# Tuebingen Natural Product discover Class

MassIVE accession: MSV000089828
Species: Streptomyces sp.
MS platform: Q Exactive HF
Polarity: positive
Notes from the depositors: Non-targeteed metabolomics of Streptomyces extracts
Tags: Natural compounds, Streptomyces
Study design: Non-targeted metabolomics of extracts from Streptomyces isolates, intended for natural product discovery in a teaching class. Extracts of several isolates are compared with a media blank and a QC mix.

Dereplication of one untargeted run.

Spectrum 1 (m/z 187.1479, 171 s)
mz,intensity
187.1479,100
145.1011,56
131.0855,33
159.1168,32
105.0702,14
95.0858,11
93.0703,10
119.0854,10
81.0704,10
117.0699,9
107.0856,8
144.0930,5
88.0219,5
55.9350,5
Assigned ions: 145.1011 C11H13+, 131.0855 C10H11+. Composition C14H19+; not identified further.

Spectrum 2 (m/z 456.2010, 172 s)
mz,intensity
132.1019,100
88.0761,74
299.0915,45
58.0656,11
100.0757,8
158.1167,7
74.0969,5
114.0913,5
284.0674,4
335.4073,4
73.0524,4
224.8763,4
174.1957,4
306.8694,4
Fragment formulas: 299.0915 C17H15O5+, 132.1019 C6H14NO2+, 88.0761 C4H10NO+, 58.0656 C3H8N+. Ion C25H30NO7+, likely [M+H]+ of C25H29NO7; structure open.

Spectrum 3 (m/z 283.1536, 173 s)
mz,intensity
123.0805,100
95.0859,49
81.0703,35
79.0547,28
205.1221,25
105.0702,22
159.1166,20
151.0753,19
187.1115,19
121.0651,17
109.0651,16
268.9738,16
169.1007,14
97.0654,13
Main product ions: 205.1221 C13H17O2+, 123.0805 C8H11O+, 105.0702 C8H9+, 95.0859 C7H11+, 81.0703 C6H9+, 79.0547 C6H7+. Ion C15H23O5+, likely [M+H]+ of C15H22O5; structure open.

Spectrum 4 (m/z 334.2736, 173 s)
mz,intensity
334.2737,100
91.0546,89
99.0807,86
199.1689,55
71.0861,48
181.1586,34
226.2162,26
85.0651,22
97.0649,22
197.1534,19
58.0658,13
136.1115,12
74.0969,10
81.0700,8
Fragments: 199.1689 C12H23O2+, 99.0807 C6H11O+, 91.0546 C7H7+, 71.0861 C5H11+. Composition C21H36NO2+; not identified further.

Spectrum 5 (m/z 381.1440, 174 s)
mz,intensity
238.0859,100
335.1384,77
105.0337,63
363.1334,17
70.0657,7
Fragments: 335.1384 C20H19N2O3+, 238.0859 C15H12NO2+. Ion C21H21N2O5+, likely [M+H]+ of C21H20N2O5; structure open.

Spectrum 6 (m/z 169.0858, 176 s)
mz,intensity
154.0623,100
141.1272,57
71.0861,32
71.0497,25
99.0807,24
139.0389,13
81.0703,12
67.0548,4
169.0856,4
Fragments: 99.0807 C6H11O+, 71.0861 C5H11+, 71.0497 C4H7O+. Ion C9H13O3+, likely [M+H]+ of C9H12O3; structure open.
Chance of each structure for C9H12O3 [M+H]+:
  0.09 1,2,4-Trimethoxybenzene, COc1ccc(OC)c(OC)c1
  0.04 1,2,3-trimethoxybenzene, COc1cccc(OC)c1OC
  0.87 other

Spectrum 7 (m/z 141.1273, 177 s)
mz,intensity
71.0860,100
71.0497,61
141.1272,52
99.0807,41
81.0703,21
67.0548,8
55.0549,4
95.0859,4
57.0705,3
Fragments: 99.0807 C6H11O+, 81.0703 C6H9+, 71.0860 C5H11+, 71.0497 C4H7O+. Composition C9H17O+; not identified further. Possibly formed in the source.

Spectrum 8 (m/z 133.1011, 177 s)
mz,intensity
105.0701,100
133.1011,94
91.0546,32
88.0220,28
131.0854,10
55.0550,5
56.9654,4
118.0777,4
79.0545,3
Peaks explained: 105.0701 C8H9+, 91.0546 C7H7+, 55.0550 C4H7+. Composition C10H13+; not identified further. Class: Benzene and substituted derivatives.

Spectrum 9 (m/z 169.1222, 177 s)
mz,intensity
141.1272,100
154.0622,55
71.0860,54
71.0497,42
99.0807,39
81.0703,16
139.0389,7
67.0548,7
Fragment formulas: 141.1272 C9H17O+, 71.0860 C5H11+. Composition C10H17O2+; not identified further.

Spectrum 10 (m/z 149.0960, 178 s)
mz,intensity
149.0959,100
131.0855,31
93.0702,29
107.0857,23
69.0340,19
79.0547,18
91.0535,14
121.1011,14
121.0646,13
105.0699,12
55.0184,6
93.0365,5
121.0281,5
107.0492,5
Assigned ions: 131.0855 C10H11+, 107.0857 C8H11+, 93.0702 C7H9+. Composition C10H13O+; not identified further.

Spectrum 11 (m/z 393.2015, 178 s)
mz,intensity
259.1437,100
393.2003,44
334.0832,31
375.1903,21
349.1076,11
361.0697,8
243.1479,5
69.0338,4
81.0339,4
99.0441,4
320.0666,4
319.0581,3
Main product ions: 259.1437 C15H19N2O2+, 81.0339 C5H5O+, 69.0338 C4H5O+. Ion C20H29N2O6+, likely [M+H]+ of C20H28N2O6; structure open. Class: Diazanaphthalenes.
Chance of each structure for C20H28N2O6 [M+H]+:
  0.49 Hunanamycin A, Cc1cc2c3c(c1C)C(C)(C)CCn3c(=O)c(=O)n2CC(O)C(O)C(O)CO
  0.17 Cc1cc2nc(OCC(O)C(O)C(O)CO)c(=O)n3c2c(c1C)C(C)(C)CC3
  0.34 other

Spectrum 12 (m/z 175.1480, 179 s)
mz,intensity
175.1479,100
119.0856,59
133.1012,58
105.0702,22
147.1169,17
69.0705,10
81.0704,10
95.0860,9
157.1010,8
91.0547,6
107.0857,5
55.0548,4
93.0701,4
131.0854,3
Assigned ions: 147.1169 C11H15+, 133.1012 C10H13+, 119.0856 C9H11+, 105.0702 C8H9+, 81.0704 C6H9+, 69.0705 C5H9+. Composition C13H19+; not identified further.
Chance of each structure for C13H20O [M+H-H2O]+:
  0.12 2,5,5-trimethyl-1,3,6,7-tetrahydronaphthalen-2-ol, CC1(O)CC=C2C(=CCCC2(C)C)C1
  0.03 CC1=CC2=CC(O)CC(C)(C)C2CC1 (in silico)
  0.85 other

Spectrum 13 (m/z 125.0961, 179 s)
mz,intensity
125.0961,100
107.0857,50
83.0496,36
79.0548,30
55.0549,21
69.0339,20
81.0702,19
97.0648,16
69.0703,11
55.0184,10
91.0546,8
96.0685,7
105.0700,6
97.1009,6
Assigned ions: 107.0857 C8H11+, 83.0496 C5H7O+. Composition C8H13O+; not identified further.

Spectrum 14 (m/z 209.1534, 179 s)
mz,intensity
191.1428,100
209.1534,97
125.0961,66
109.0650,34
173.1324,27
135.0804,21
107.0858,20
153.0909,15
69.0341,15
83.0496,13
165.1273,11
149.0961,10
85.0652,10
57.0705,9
Assigned ions: 191.1428 C13H19O+, 173.1324 C13H17+, 125.0961 C8H13O+, 109.0650 C7H9O+. Composition C13H21O2+; not identified further.

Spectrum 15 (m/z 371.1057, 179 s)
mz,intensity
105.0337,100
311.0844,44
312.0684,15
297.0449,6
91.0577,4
Fragments: 311.0844 C17H15N2O2S+, 105.0337 C7H5O+. Tentative composition C19H19N2O4S+.

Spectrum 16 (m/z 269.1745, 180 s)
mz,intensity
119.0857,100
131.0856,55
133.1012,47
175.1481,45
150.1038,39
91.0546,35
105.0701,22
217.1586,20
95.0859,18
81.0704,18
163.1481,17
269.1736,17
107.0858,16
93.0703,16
Assigned ions: 131.0856 C10H11+, 119.0857 C9H11+. Composition C15H25O4+; not identified further.

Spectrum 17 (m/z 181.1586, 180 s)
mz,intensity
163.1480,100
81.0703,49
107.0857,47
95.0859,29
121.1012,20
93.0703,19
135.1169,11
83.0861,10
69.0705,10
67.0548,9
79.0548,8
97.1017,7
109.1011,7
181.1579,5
Assigned ions: 163.1480 C12H19+, 107.0857 C8H11+, 81.0703 C6H9+. Composition C12H21O+; not identified further.

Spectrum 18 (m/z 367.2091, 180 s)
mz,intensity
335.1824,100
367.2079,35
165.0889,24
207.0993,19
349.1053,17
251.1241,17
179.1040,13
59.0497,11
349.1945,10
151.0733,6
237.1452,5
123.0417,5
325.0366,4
Peaks explained: 335.1824 C17H28NaO5+, 207.0993 C10H16NaO3+, 179.1040 C9H16NaO2+, 165.0889 C8H14NaO2+. Ion C18H32NaO6+, likely [M+Na]+ of C18H32O6; structure open.

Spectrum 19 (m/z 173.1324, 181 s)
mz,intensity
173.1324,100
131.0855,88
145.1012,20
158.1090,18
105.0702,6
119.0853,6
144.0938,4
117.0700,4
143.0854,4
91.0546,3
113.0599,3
Fragment formulas: 145.1012 C11H13+, 131.0855 C10H11+. Composition C13H17+; not identified further.

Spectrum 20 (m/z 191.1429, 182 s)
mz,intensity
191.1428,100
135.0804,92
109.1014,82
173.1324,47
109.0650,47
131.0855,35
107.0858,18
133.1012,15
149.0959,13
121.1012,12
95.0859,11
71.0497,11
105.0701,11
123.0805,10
Main product ions: 173.1324 C13H17+, 135.0804 C9H11O+, 131.0855 C10H11+, 109.1014 C8H13+, 109.0650 C7H9O+, 107.0858 C8H11+. Composition C13H19O+; not identified further. May be an in-source fragment of 14.

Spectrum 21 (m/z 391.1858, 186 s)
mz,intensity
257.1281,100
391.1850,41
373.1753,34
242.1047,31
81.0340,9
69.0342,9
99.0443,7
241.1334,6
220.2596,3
Assigned ions: 373.1753 C20H25N2O5+, 257.1281 C15H17N2O2+, 81.0340 C5H5O+, 69.0342 C4H5O+. Ion C20H27N2O6+, likely [M+H]+ of C20H26N2O6; structure open.

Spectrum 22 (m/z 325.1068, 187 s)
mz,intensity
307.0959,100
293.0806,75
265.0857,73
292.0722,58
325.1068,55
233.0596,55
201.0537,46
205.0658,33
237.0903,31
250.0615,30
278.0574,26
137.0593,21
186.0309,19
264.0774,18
Peaks explained: 307.0959 C19H15O4+, 293.0806 C18H13O4+. Composition C19H17O5+; not identified further.
Chance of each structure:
  0.10 COc1cc(-c2cc3cc(C=CC=O)cc(OC)c3o2)ccc1O as [M+H]+
  0.05 Decarboxylated 8,5'-diferulic acid, COc1cc(C=Cc2cc(C=CC(=O)O)cc(OC)c2O)ccc1O as [M+H-H2O]+
  0.85 other

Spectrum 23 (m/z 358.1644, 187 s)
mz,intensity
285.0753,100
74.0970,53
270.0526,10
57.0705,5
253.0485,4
Fragment formulas: 285.0753 C16H13O5+, 74.0970 C4H12N+, 57.0705 C4H9+. Tentative composition C20H24NO5+.

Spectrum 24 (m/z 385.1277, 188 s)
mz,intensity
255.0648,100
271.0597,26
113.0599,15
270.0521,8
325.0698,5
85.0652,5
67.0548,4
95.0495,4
Main product ions: 271.0597 C15H11O5+, 255.0648 C15H11O4+. Ion C21H21O7+, likely [M+H]+ of C21H20O7; structure open.

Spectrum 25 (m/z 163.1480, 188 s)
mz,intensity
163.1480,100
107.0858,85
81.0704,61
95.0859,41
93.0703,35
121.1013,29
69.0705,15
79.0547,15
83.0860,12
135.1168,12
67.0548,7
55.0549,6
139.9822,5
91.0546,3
Fragments: 121.1013 C9H13+, 107.0858 C8H11+, 95.0859 C7H11+, 93.0703 C7H9+, 81.0704 C6H9+, 69.0705 C5H9+. Composition C12H19+; not identified further.

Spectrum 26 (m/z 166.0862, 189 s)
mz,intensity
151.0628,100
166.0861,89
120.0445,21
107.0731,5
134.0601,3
Ion C9H12NO2+, likely [M+H]+ of C9H11NO2; structure open. Class: Benzene and substituted derivatives.
Chance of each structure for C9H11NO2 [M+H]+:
  0.48 methyl 4-(methylamino)benzoate, CNc1ccc(C(=O)OC)cc1
  0.08 4-(Dimethylamino)benzoic acid, CN(C)c1ccc(C(=O)O)cc1
  0.44 other

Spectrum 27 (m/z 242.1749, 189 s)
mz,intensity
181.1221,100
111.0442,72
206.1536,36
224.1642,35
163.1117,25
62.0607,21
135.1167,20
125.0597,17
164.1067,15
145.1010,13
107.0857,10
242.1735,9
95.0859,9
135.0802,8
Fragment formulas: 224.1642 C13H22NO2+, 206.1536 C13H20NO+, 181.1221 C11H17O2+, 111.0442 C6H7O2+. Composition C13H24NO3+; not identified further.

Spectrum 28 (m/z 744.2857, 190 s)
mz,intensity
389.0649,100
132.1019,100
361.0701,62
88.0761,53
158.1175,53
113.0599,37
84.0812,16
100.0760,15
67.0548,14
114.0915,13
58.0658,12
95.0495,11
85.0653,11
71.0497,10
Ion C37H46NO15+, likely [M+H]+ of C37H45NO15; structure open. Class: Anthracyclines.
Chance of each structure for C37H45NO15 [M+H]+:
  0.07 COC(=O)C1c2cc3c(c(O)c2C(OC2CC(N(C)C)C(OC4CC(O)C(O)C(C)O4)C(C)O2)CC1(O)CC(C)=O)C(=O)c1c(O)ccc(O)c1C3=O (in silico)
  0.03 COC(=O)C1c2c(O)c3c(c(O)c2C(OC2CC(N(C)C)C(OC4CC(O)C(O)C(C)O4)C(C)O2)CC1(O)CC(C)=O)C(=O)c1c(O)cccc1C3=O (in silico)
  0.90 other

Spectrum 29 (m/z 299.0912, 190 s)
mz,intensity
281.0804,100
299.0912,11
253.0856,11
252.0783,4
Fragment formulas: 281.0804 C17H13O4+, 253.0856 C16H13O3+. Ion C17H15O5+, likely [M+H]+ of C17H14O5; structure open.

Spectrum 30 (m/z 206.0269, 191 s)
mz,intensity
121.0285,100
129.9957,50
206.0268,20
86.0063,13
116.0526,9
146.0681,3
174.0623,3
Fragments: 129.9957 C4H4NO2S+, 121.0285 C7H5O2+, 86.0063 C3H4NS+. Ion C10H8NO2S+, likely [M+H]+ of C10H7NO2S; structure open. Class: Organooxygen compounds.
Chance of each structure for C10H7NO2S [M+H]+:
  0.44 (4-hydroxyphenyl)-(1,3-thiazol-2-yl)methanone, O=C(c1ccc(O)cc1)c1nccs1
  0.32 (2-hydroxyphenyl)-(1,3-thiazol-2-yl)methanone, O=C(c1nccs1)c1ccccc1O
  0.24 other

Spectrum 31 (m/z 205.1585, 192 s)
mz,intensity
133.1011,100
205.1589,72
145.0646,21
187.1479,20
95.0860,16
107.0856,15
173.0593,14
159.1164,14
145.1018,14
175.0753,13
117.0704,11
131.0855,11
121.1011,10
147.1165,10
Assigned ions: 187.1479 C14H19+, 133.1011 C10H13+, 107.0856 C8H11+, 95.0860 C7H11+. Composition C14H21O+; not identified further.

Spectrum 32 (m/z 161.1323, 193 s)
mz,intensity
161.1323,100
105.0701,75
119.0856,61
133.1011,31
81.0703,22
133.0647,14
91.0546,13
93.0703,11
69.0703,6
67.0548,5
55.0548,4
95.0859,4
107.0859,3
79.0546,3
Composition C12H17+; not identified further.

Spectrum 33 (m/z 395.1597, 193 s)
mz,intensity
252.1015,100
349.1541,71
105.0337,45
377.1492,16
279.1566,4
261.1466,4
Peaks explained: 377.1492 C22H21N2O4+, 349.1541 C21H21N2O3+, 252.1015 C16H14NO2+, 105.0337 C7H5O+. Ion C22H23N2O5+, likely [M+H]+ of C22H22N2O5; structure open.
